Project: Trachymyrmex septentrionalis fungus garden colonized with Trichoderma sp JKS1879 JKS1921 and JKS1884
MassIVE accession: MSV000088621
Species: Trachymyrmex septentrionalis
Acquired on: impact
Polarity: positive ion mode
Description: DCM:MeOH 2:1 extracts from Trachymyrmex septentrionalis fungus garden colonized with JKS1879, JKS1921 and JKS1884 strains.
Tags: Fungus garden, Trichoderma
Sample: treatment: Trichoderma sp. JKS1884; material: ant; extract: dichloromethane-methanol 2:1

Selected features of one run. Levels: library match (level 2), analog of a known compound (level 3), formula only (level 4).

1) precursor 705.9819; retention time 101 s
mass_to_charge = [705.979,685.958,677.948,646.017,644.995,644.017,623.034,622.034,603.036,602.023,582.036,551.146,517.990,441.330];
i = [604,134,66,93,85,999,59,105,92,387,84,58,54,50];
ion = ["C19H22FKNO20S2+ (precursor)","","C17H18FKNO20S2+","C18H22FKNO19S+","","C19H22FKO19S+•","","C19H21KNO20+","C19H20FO19S+","C17H22FKNO17S+","","","",""]
Call: Best formula C19H22FNO20S2 as [M+K]+; not identified further.

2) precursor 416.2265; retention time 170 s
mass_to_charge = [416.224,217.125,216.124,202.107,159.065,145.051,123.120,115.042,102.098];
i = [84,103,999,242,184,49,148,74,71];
ion = ["","","C10H18NO4+","C9H16NO4+","C7H11O4+","C6H9O4+","","",""]
Call: Ion C20H34NO8+, likely [M+H]+ of C20H33NO8; structure open.
Possible structures for C20H33NO8 [M+H]+ (probability): COC(=O)CCC(=O)OCCN1C(C)(C)CC(OC(=O)CCC(=O)O)CC1(C)C (in silico): 0.17 | other: 0.83

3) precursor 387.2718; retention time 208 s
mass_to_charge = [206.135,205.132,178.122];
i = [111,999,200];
ion = ["","C10H18N2NaO+","C9H17NNaO+"]
Call: Ion formula C20H36N4NaO2+; adduct and structure open.

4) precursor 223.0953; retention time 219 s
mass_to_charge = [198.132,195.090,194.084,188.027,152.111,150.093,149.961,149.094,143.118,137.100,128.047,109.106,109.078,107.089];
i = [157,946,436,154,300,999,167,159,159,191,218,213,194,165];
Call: Unknown.

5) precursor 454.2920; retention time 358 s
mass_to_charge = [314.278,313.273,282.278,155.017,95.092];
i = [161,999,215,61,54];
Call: Lipid: LPE 16:0 (C21H44NO7P, [M+H]+).

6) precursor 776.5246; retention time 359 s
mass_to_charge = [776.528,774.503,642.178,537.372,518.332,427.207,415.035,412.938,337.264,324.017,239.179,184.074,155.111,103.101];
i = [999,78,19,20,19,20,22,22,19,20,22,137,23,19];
ion = ["C44H75NO8P+ (precursor)","","","C31H54O5P+","","","","","C20H35NO3+•","","","C5H15NO4P+","",""]
Call: PC 36:7, C44H74NO8P, [M+H]+; phosphatidylcholine by its class-specific fragments.

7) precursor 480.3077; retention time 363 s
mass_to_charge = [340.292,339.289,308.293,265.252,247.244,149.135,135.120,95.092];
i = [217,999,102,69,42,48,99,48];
ion = ["","C21H39O3+","","C18H33O+","C18H31+","C11H17+","",""]
Call: lysophosphatidylethanolamine; LPE 18:1; C23H46NO7P; [M+H]+. Double-bond position and branching are not determined.

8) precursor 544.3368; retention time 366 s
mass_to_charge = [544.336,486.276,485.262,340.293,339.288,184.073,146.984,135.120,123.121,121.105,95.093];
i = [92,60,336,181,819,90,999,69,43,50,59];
ion = ["C26H52NNaO7P+ (precursor)","","","","C19H40NaO3+","","C4H4O4P+","","","",""]
Call: Ion C26H52NNaO7P+, likely [M+Na]+ of C26H52NO7P; structure open. Likely class: Glycerophospholipids.

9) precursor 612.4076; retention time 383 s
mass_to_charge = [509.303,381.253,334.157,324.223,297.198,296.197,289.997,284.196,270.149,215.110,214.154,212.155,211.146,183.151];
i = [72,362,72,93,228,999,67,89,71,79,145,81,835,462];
ion = ["C25H41N4O7+","C19H33N4O4+","C20H20N3O2+","","","","","","","","","","C11H19N2O2+","C10H19N2O+"]
Call: Ion formula C29H54N7O7+; adduct and structure open.

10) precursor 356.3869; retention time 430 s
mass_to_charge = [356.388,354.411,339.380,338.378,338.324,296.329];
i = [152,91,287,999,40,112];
ion = ["C23H50NO+ (precursor)","","","C23H48N+","",""]
Call: Ion C23H50NO+, likely [M+H]+ of C23H49NO; structure open.

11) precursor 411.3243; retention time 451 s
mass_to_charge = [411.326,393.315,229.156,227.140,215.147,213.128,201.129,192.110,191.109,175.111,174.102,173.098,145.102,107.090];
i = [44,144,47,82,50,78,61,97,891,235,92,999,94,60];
ion = ["C28H43O2+ (precursor)","C28H41O+","","","","C15H17O+","C14H17O+","","C12H15O2+","C12H15O+","","C12H13O+","C11H13+",""]
Call: Ion formula C28H43O2+; adduct and structure open. Likely class: Steroids and steroid derivatives.

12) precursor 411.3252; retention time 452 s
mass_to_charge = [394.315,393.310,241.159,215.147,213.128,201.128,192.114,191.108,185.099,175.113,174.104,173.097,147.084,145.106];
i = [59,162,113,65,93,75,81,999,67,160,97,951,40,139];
ion = ["","","C17H21O+","","C15H17O+","C14H17O+","","C12H15O2+","","C12H15O+","","C12H13O+","",""]
Call: Ion formula C28H43O2+; adduct and structure open. Likely class: Steroids and steroid derivatives.

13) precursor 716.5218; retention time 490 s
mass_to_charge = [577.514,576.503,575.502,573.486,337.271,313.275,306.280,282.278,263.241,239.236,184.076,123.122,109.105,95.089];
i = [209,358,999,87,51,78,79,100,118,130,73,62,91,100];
ion = ["","","","","","C19H37O3+","C20H36NO+","","","","C12H10NO+","","",""]
Call: Ion formula C39H75NO8P+; adduct and structure open. Likely class: Glycerophospholipids.

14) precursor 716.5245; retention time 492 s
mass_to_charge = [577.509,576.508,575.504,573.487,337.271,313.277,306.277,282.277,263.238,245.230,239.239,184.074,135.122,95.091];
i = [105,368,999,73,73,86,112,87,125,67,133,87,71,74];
ion = ["","","C37H67O4+","","","C19H37O3+","","","C18H31O+","","C16H31O+","C5H15NO4P+","",""]
Call: Ion formula C39H75NO8P+; adduct and structure open. Likely class: Glycerophospholipids.

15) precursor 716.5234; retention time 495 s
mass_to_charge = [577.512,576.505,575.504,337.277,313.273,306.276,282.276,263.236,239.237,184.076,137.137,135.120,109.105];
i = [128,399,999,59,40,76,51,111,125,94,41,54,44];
ion = ["","","C37H67O4+","C21H37O3+","C19H37O3+","","","","C16H31O+","","","",""]
Call: Ion formula C39H75NO8P+; adduct and structure open. Likely class: Glycerophospholipids.

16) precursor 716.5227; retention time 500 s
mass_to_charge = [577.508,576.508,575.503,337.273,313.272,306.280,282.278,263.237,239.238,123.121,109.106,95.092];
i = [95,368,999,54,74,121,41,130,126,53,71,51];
ion = ["","","C37H67O4+","C21H37O3+","","C20H36NO+","","C18H31O+","C16H31O+","","",""]
Call: [M+H]+ of PE 34:2, C39H74NO8P (rule-based lipid annotation).

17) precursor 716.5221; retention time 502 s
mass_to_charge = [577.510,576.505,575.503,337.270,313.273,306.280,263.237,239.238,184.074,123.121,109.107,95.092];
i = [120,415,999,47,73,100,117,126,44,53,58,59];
ion = ["","","C37H67O4+","","C19H37O3+","C20H36NO+","C18H31O+","C16H31O+","","","",""]
Call: Fragments are those of a phosphatidylethanolamine. Mass fits PE 34:2, C39H74NO8P, as [M+H]+.

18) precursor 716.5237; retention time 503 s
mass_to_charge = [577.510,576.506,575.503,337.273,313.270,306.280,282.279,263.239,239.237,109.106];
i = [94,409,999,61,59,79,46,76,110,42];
ion = ["","","C37H67O4+","C21H37O3+","","C20H36NO+","C18H36NO+","C18H31O+","C16H31O+",""]
Call: Lipid: PE 34:2 (C39H74NO8P, [M+H]+).

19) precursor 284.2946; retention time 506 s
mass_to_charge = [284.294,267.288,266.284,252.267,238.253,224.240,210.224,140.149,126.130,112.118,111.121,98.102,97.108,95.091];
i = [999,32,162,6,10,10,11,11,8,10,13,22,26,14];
ion = ["C18H38NO+ (precursor)","","C18H36N+","","C16H32N+","C15H30N+","C14H28N+","","","","","","",""]
Call: Ion C18H38NO+, likely [M+H]+ of C18H37NO; structure open.
Possible structures for C18H37NO [M+H]+ (probability): N-octadecylidenehydroxylamine, CCCCCCCCCCCCCCCCCC=NO: 0.32 | N-octadecan-2-ylidenehydroxylamine, CCCCCCCCCCCCCCCCC(C)=NO: 0.13 | other: 0.55

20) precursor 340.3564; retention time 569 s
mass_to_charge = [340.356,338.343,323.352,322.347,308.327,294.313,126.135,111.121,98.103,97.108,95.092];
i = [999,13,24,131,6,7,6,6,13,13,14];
ion = ["C22H46NO+ (precursor)","","","C22H44N+","","","","","","",""]
Call: Ion C22H46NO+, likely [M+H]+ of C22H45NO; structure open.
Possible structures for C22H45NO [M+H]+ (probability): 2-[[(Z)-icos-11-enyl]amino]ethanol, CCCCCCCCC=CCCCCCCCCCCNCCO: 0.28 | 3-(nonadec-1-enylamino)propan-1-ol, CCCCCCCCCCCCCCCCCC=CNCCCO: 0.06 | CCCCCCCCCCCCCCCCC1CCC(O)C(C)N1 (in silico): 0.03 | other: 0.63

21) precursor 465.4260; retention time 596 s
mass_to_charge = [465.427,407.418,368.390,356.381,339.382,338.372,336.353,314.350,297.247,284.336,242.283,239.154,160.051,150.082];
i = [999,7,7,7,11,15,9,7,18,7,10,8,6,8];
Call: Unassigned.

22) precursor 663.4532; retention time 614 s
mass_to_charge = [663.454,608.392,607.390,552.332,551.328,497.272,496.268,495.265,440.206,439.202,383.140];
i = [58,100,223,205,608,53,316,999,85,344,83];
ion = ["C42H64O4P+ (precursor)","","C38H56O4P+","","C34H48O4P+","","","C30H40O4P+","","",""]
Call: Level 2: Tris(2,4-di-tert-butylphenyl)phosphate | C42H63O4P | [M+H]+ | C(C)(C)(C)c1ccc(OP(=O)(Oc2ccc(C(C)(C)C)cc2C(C)(C)C)Oc2ccc(C(C)(C)C)cc2C(C)(C)C)c(C(C)(C)C)c1. (Organic phosphoric acids and derivatives)

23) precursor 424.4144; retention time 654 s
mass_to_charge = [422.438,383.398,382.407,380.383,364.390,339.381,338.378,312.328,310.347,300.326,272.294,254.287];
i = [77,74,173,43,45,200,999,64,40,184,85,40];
ion = ["","","C25H52NO+","","","","C23H48N+","C20H42NO+","C21H44N+","C19H42NO+","","C17H36N+"]
Call: Ion formula C27H54NO2+; adduct and structure open.

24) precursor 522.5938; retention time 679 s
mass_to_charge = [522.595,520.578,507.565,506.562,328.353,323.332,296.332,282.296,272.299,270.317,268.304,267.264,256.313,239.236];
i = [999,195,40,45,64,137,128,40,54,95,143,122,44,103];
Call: Unknown.

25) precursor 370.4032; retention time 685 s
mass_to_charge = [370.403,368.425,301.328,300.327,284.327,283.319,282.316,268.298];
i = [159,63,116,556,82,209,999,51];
ion = ["C24H52NO+ (precursor)","","","C19H42NO+","","","C19H40N+",""]
Call: Ion formula C24H52NO+; adduct and structure open. Likely class: Organonitrogen compounds.

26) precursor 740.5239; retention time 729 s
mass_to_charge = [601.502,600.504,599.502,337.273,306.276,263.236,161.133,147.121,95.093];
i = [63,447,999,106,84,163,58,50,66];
ion = ["","","","C21H37O3+","","C18H31O+","C12H17+","",""]
Call: [M+H]+ of PE 36:4, C41H74NO8P (rule-based lipid annotation).

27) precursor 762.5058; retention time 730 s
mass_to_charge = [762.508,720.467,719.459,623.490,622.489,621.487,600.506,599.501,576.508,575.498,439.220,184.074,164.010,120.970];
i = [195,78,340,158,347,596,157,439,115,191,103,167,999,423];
ion = ["C41H74NNaO8P+ (precursor)","","C38H67NNaO8P+•","","C40H64NO4+","C39H66NaO4+","","","","","","","","C2H2O4P+"]
Call: Ion formula C41H74NNaO8P+; adduct and structure open. Likely class: Glycerophospholipids.
